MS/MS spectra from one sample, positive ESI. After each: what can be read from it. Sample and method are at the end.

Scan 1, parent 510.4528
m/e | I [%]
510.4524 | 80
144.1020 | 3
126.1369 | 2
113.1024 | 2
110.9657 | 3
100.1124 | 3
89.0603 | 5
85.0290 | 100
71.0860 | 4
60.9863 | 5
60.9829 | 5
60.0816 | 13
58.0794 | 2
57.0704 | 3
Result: Composition C31H60NO4+; not identified further. Likely class: Fatty Acyls. (p = 0.98). Retention time: 6.9 min.
Peak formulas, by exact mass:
  60.0816 C3H10N+
  71.0860 C5H11+
  85.0290 C4H5O2+
  510.4524 precursor

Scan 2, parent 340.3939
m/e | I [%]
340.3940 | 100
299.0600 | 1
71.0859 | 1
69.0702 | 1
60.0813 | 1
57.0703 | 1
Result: Ion formula probably C23H50N+. (p = 0.65). Retention time: 7.4 min.
Peak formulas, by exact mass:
  57.0703 C4H9+
  60.0813 C3H10N+
  69.0702 C5H9+
  71.0859 C5H11+
  340.3940 precursor

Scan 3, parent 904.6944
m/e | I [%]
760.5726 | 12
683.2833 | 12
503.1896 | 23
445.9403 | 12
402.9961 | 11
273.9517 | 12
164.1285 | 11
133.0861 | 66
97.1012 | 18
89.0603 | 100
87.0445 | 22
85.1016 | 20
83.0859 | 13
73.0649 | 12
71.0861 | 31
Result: C46H98NO15+; most likely C46H94O15 as [M+NH4]+. No structure assigned. Likely class: Organooxygen compounds. (p = 0.91). Retention time: 7.2 min.
Peak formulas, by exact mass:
  71.0861 C5H11+
  73.0649 C4H9O+
  83.0859 C6H11+
  85.1016 C6H13+
  87.0445 C4H7O2+
  89.0603 C4H9O2+
  97.1012 C7H13+
  133.0861 C6H13O3+
  164.1285 C7H18NO3+
Structure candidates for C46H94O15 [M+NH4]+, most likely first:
  CCCCCCCCCCCCCCCCCCOCCOCCOCCOCCOCCOCCOCCOCCOCCOCCOCCOCCOCCOCCO: 0.49
  none of these: 0.51

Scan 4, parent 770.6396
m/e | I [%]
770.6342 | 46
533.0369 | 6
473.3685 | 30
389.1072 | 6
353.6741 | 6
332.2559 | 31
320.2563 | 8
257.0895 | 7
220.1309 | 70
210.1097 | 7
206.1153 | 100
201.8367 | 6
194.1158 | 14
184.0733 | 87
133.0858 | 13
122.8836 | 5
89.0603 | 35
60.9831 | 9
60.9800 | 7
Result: Unknown. Retention time: 7.9 min.

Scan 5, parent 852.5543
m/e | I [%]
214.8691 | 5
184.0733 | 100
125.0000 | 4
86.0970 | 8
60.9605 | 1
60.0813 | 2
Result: PC 42:11, C50H78NO8P, [M+H]+; phosphatidylcholine by its class-specific fragments. Only the total of carbons and double bonds is known. Retention time: 7.8 min.
Peak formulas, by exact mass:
  86.0970 C5H12N+
  125.0000 C2H6O4P+
  184.0733 C5H15NO4P+

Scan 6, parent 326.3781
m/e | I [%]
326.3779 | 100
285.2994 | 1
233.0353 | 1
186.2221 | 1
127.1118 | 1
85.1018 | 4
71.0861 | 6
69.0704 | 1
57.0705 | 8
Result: Composition C22H48N+; not identified further. Likely class: Organonitrogen compounds. (p = 0.99). Retention time: 7.3 min.
Peak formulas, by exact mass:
  57.0705 C4H9+
  69.0704 C5H9+
  71.0861 C5H11+
  85.1018 C6H13+
  186.2221 C12H28N+
  326.3779 precursor

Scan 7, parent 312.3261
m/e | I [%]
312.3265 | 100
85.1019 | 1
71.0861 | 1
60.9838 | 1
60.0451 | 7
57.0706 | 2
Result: C20H42NO+; most likely C20H41NO as [M+H]+. No structure assigned. (p = 0.98). Retention time: 7.5 min.
Peak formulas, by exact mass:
  57.0706 C4H9+
  60.0451 C2H6NO+
  71.0861 C5H11+
  85.1019 C6H13+
  312.3265 precursor
Structure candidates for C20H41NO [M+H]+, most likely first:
  N-octadecylacetamide, CCCCCCCCCCCCCCCCCCNC(C)=O: 0.46
  none of these: 0.54

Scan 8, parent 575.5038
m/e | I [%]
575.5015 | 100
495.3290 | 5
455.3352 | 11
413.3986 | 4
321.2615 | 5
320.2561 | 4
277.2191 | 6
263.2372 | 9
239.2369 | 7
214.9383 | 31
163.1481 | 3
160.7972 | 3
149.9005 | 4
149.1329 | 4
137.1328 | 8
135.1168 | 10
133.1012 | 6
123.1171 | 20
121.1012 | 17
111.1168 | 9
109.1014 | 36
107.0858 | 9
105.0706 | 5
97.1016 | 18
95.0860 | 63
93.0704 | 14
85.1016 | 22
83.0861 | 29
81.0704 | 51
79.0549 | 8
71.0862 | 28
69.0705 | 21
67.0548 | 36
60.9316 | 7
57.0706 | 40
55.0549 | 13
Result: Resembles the [M+H-H2O]+ spectrum of DG 34:1 (m/z 577.5190); the precursor differs by -H2. Ion formula C37H67O4+. The link is tentative. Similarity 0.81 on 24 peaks. Retention time: 7.3 min.
Peak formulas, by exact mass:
  55.0549 C4H7+
  57.0706 C4H9+
  67.0548 C5H7+
  69.0705 C5H9+
  71.0862 C5H11+
  79.0549 C6H7+
  81.0704 C6H9+
  83.0861 C6H11+
  85.1016 C6H13+
  93.0704 C7H9+
  95.0860 C7H11+
  97.1016 C7H13+
  105.0706 C8H9+
  107.0858 C8H11+
  109.1014 C8H13+
  111.1168 C8H15+
  121.1012 C9H13+
  123.1171 C9H15+
  133.1012 C10H13+
  135.1168 C10H15+
  137.1328 C10H17+
  149.1329 C11H17+
  163.1481 C12H19+
  239.2369 C16H31O+
  263.2372 C18H31O+
  575.5015 precursor

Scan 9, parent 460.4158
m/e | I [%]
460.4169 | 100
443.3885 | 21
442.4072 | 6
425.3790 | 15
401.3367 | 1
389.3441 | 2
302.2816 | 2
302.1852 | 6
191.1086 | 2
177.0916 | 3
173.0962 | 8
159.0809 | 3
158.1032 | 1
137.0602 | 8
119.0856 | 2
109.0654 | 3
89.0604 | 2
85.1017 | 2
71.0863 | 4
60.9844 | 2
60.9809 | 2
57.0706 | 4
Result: Composition C30H54NO2+; not identified further. (p = 0.94). Retention time: 6.8 min.
Peak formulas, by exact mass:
  57.0706 C4H9+
  71.0863 C5H11+
  85.1017 C6H13+
  109.0654 C7H9O+
  119.0856 C9H11+
  137.0602 C8H9O2+
  159.0809 C11H11O+
  173.0962 C12H13O+
  177.0916 C11H13O2+
  389.3441 C26H45O2+
  425.3790 C30H49O+
  442.4072 C30H52NO+
  443.3885 C30H51O2+
  460.4169 precursor

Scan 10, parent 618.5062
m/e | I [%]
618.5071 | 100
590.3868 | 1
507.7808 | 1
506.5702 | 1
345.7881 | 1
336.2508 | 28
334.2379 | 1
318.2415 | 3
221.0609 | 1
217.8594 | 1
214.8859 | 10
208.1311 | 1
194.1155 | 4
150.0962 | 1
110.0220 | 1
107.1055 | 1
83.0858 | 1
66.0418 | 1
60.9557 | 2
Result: No confident match or formula. Retention time: 7.9 min.

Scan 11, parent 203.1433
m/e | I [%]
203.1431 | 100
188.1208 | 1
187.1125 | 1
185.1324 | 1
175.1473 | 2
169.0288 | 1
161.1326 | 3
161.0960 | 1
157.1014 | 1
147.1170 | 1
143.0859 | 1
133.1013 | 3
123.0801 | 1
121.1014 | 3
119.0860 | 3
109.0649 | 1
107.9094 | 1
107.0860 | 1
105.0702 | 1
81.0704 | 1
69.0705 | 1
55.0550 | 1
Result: Composition C14H19O+; not identified further. (p = 0.99). Retention time: 6.9 min.
Peak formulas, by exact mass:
  55.0550 C4H7+
  69.0705 C5H9+
  81.0704 C6H9+
  105.0702 C8H9+
  107.0860 C8H11+
  109.0649 C7H9O+
  119.0860 C9H11+
  121.1014 C9H13+
  123.0801 C8H11O+
  133.1013 C10H13+
  143.0859 C11H11+
  147.1170 C11H15+
  157.1014 C12H13+
  161.0960 C11H13O+
  161.1326 C12H17+
  185.1324 C14H17+
  187.1125 C13H15O+
  188.1208 C13H16O+•
  203.1431 precursor

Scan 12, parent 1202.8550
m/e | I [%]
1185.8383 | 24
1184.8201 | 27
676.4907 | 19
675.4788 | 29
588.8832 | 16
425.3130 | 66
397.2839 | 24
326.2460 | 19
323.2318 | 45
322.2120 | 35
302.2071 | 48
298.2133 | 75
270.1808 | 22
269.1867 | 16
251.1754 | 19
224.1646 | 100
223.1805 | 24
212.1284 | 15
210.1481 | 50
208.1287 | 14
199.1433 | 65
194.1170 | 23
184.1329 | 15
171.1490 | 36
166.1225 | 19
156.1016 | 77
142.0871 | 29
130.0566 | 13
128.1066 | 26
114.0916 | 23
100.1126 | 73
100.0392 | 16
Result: C62H112N11O12+; most likely C62H111N11O12 as [M+H]+. No structure assigned. Likely class: Peptidomimetics. (p = 0.96). Retention time: 8.1 min.
Peak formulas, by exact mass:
  100.0392 C4H6NO2+
  100.1126 C6H14N+
  114.0916 C6H12NO+
  142.0871 C7H12NO2+
  166.1225 C10H16NO+
  171.1490 C9H19N2O+
  194.1170 C9H14N4O+•
  210.1481 C10H18N4O+•
  212.1284 C11H18NO3+
  223.1805 C13H23N2O+
  224.1646 C13H22NO2+
  251.1754 C14H23N2O2+
  269.1867 C14H25N2O3+
  270.1808 C11H22N6O2+•
  298.2133 C15H28N3O3+
  322.2120 C13H24N9O+
  323.2318 C14H27N8O+
  326.2460 C17H32N3O3+
  1184.8201 C62H108N10O12+•

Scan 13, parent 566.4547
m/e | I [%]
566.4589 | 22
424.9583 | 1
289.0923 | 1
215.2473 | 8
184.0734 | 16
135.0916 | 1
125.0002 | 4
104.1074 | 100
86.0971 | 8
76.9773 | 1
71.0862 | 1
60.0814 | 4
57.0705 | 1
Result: Composition C30H65NO6P+; not identified further. Likely class: Glycerophospholipids. (p = 1.00). Retention time: 7.9 min.
Peak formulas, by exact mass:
  86.0971 C5H12N+
  104.1074 C5H14NO+
  125.0002 C2H6O4P+
  184.0734 C5H15NO4P+
  566.4589 precursor

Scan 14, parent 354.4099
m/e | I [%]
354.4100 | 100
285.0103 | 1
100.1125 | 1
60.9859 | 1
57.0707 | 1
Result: Composition C24H52N+; not identified further. Likely class: Organonitrogen compounds. (p = 0.92). Retention time: 7.1 min.
Peak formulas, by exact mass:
  57.0707 C4H9+
  100.1125 C6H14N+
  354.4100 precursor

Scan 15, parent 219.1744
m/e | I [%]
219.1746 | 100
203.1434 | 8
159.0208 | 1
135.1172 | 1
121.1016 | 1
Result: Composition C15H23O+; not identified further. (p = 1.00). Retention time: 7.1 min.
Peak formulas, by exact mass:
  121.1016 C9H13+
  135.1172 C10H15+
  203.1434 C14H19O+
  219.1746 precursor
Structure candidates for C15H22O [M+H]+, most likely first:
  2-[1-methyl-2,4-bis(prop-1-en-2-yl)cyclohexyl]ethenone, C=C(C)C1CCC(C)(C=C=O)C(C(=C)C)C1: 0.06
  CC=CC1CC=C2C(CCC(C)C2C=O)C1: 0.05
  1-(3-methylbuta-1,3-dien-2-yloxy)adamantane, C=C(C)C(=C)OC12CC3CC(CC(C3)C1)C2: 0.04
  none of these: 0.85

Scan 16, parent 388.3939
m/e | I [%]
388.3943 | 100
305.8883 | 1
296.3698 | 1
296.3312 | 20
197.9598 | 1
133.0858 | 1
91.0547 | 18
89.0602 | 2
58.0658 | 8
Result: Composition C27H50N+; not identified further. Likely class: Benzene and substituted derivatives. (p = 1.00). Retention time: 6.9 min.
Peak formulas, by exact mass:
  58.0658 C3H8N+
  91.0547 C7H7+
  296.3312 C20H42N+
  388.3943 precursor

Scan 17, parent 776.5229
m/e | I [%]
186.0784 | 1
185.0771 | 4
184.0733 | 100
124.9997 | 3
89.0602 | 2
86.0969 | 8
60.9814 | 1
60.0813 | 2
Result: C44H75NO8P+; most likely C44H74NO8P as [M+H]+. No structure assigned. Likely class: Glycerophospholipids. (p = 0.98). Retention time: 7.9 min.
Peak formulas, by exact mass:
  86.0969 C5H12N+
  184.0733 C5H15NO4P+

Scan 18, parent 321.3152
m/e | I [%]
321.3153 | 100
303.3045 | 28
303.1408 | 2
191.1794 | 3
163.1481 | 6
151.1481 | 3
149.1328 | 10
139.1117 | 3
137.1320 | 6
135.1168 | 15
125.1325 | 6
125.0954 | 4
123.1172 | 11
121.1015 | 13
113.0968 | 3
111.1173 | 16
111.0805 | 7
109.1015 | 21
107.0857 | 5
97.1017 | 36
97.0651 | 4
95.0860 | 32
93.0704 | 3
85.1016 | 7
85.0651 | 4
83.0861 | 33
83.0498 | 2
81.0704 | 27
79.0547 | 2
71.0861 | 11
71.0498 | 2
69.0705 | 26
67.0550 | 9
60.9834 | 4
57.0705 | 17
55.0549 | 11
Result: Composition C22H41O+; not identified further. Likely class: Fatty Acyls. (p = 1.00). Retention time: 7.3 min.
Peak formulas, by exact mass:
  55.0549 C4H7+
  57.0705 C4H9+
  67.0550 C5H7+
  69.0705 C5H9+
  71.0498 C4H7O+
  71.0861 C5H11+
  79.0547 C6H7+
  81.0704 C6H9+
  83.0498 C5H7O+
  83.0861 C6H11+
  85.0651 C5H9O+
  85.1016 C6H13+
  93.0704 C7H9+
  95.0860 C7H11+
  97.0651 C6H9O+
  97.1017 C7H13+
  107.0857 C8H11+
  109.1015 C8H13+
  111.0805 C7H11O+
  111.1173 C8H15+
  113.0968 C7H13O+
  121.1015 C9H13+
  123.1172 C9H15+
  125.1325 C9H17+
  135.1168 C10H15+
  137.1320 C10H17+
  139.1117 C9H15O+
  149.1328 C11H17+
  151.1481 C11H19+
  163.1481 C12H19+
  191.1794 C14H23+
  321.3153 precursor

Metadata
Sample origin: Mus musculus
Mass spectrometer: Thermo Q Exactive HF-X Orbitrap
This injection: genotype: p53 K316P mutant; method: reversed phase C18 lipidomics, positive/negative switching; material: liver; extract: water/methanol/MTBE liquid-liquid partition; strain: C57BL/6J; chromatography: Reversed phase; Acquity BEH C18 (100 x 2.1mm, 1.7um)
Study: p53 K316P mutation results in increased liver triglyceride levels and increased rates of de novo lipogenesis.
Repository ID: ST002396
